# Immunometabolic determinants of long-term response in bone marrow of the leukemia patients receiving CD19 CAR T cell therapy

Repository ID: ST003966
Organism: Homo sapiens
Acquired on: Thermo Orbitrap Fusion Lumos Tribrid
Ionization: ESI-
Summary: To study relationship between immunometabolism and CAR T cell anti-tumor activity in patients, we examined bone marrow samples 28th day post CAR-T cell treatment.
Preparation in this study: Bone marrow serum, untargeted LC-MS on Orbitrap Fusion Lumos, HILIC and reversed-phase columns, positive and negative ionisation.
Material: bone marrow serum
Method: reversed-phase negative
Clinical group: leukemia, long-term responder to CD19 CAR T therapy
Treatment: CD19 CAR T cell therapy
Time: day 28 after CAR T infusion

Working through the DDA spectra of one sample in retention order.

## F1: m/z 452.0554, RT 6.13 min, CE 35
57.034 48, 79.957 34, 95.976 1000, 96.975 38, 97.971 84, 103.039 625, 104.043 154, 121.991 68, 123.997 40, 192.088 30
Likely formula C13H19N5O9S2 ([M-H]-, ion C13H18N5O9S2-). Class: Carboxylic acids and derivatives. Confidence 0.96.
Chance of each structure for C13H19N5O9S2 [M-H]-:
  SQ 26, CC(NS(=O)(=O)O)C(NC(=O)C(=NOC(C)(C)C(=O)O)c1csc(N)n1)C(=O)O (50%)
  none of these (50%)
Peaks:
  57.034: C3H5O-
  103.039: C4H7O3-
  121.991: C2H4NO3S-
  123.997: C4H2N3S-

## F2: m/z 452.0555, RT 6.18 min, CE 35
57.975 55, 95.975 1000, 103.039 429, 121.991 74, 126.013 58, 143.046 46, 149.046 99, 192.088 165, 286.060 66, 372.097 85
Likely formula C13H19N5O9S2 ([M-H]-, ion C13H18N5O9S2-). Confidence 0.99.
Chance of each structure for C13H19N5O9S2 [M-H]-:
  SQ 26, CC(NS(=O)(=O)O)C(NC(=O)C(=NOC(C)(C)C(=O)O)c1csc(N)n1)C(=O)O (47%)
  none of these (53%)
Peaks:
  57.975: CNS-
  103.039: C4H7O3-
  121.991: C2H4NO3S-
  126.013: C4H4N3S-
  143.046: C5H7N2O3-
  286.060: C9H12N5O4S-
  372.097: C13H18N5O6S- (SO3 lost)

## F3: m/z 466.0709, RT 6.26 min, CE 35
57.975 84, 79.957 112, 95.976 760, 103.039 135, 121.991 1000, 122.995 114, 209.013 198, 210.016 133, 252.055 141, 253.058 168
Likely formula C14H21N5O9S2 ([M-H]-, ion C14H20N5O9S2-). Confidence 0.98.
Peaks:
  57.975: CNS-
  103.039: C4H7O3-
  121.991: C2H4NO3S-
  209.013: C7H5N4O2S-
  210.016: C8H8N3S2-
  252.055: C9H10N5O2S-
  253.058: C10H13N4S2-

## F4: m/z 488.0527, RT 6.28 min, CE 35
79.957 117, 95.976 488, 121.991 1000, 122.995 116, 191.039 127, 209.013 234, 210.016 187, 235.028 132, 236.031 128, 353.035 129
Likely formula C14H21N5O9S2 ([M+Na-2H]-, ion C14H19N5NaO9S2-). This ion alone may not settle the call. Confidence 0.92.
Peaks:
  121.991: C2H4NO3S-

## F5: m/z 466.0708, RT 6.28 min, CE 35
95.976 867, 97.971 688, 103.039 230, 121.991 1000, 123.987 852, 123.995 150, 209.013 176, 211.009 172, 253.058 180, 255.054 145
Likely formula C14H21N5O9S2 ([M-H]-, ion C14H20N5O9S2-). Confidence 0.94.
Peaks:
  103.039: C4H7O3-
  121.991: C2H4NO3S-
  209.013: C7H5N4O2S-
  253.058: C10H13N4S2-
